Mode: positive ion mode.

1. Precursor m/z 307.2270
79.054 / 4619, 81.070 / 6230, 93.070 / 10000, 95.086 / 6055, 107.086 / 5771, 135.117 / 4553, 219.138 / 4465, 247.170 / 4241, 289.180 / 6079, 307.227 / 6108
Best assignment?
Composition C19H31O3+; not identified further. Estimated probability 0.96. Eluted at 9.4 min.
Assigned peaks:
- 79.054: C6H7+
- 81.070: C6H9+
- 93.070: C7H9+
- 95.086: C7H11+
- 107.086: C8H11+
- 135.117: C10H15+
- 219.138: C14H19O2+
- 247.170: C16H23O2+
- 307.227: precursor

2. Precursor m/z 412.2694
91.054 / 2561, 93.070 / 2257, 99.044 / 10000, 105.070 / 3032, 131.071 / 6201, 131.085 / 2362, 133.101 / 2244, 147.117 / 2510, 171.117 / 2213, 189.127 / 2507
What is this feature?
Ion C22H38NO6+, likely [M+NH4]+ of C22H34O6; structure open. Estimated probability 0.97. Eluted at 9.4 min.
Assigned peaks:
- 91.054: C7H7+
- 93.070: C7H9+
- 99.044: C5H7O2+
- 105.070: C8H9+
- 131.071: C6H11O3+
- 131.085: C10H11+
- 133.101: C10H13+
- 147.117: C11H15+
- 171.117: C13H15+
- 189.127: C13H17O+

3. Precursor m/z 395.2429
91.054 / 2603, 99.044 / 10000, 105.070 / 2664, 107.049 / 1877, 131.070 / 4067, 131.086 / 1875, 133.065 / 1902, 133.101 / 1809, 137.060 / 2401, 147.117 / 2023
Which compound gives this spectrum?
Ion C22H35O6+, likely [M+H]+ of C22H34O6; structure open. Estimated probability 0.90. Eluted at 9.4 min.
Assigned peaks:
- 91.054: C7H7+
- 99.044: C5H7O2+
- 105.070: C8H9+
- 107.049: C7H7O+
- 131.070: C6H11O3+
- 131.086: C10H11+
- 133.065: C9H9O+
- 133.101: C10H13+
- 137.060: C8H9O2+
- 147.117: C11H15+

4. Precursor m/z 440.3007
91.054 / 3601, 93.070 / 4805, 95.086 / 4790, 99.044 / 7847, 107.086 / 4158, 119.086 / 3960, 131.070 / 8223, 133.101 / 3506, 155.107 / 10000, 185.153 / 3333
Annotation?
Composition C24H42NO6+; not identified further. Estimated probability 0.98. Eluted at 9.4 min.
Assigned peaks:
- 91.054: C7H7+
- 93.070: C7H9+
- 95.086: C7H11+
- 99.044: C5H7O2+
- 107.086: C8H11+
- 119.086: C9H11+
- 131.070: C6H11O3+
- 133.101: C10H13+
- 155.107: C9H15O2+
- 185.153: C11H21O2+

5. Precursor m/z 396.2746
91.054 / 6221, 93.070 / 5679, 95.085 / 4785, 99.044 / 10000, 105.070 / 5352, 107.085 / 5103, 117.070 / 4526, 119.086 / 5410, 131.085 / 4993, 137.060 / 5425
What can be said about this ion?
Ion C22H38NO5+, likely [M+NH4]+ of C22H34O5; structure open. Estimated probability 0.92. Eluted at 9.4 min.
Assigned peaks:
- 91.054: C7H7+
- 93.070: C7H9+
- 95.085: C7H11+
- 99.044: C5H7O2+
- 105.070: C8H9+
- 107.085: C8H11+
- 117.070: C9H9+
- 119.086: C9H11+
- 131.085: C10H11+
- 137.060: C8H9O2+

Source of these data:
Source given for the study: Ocean Environmental Samples
Acquired on: Q Exactive
Sample metadata: method: Q Exactive
Project: 220420 EcoHABMBARI0421 EnvMetabOrbi
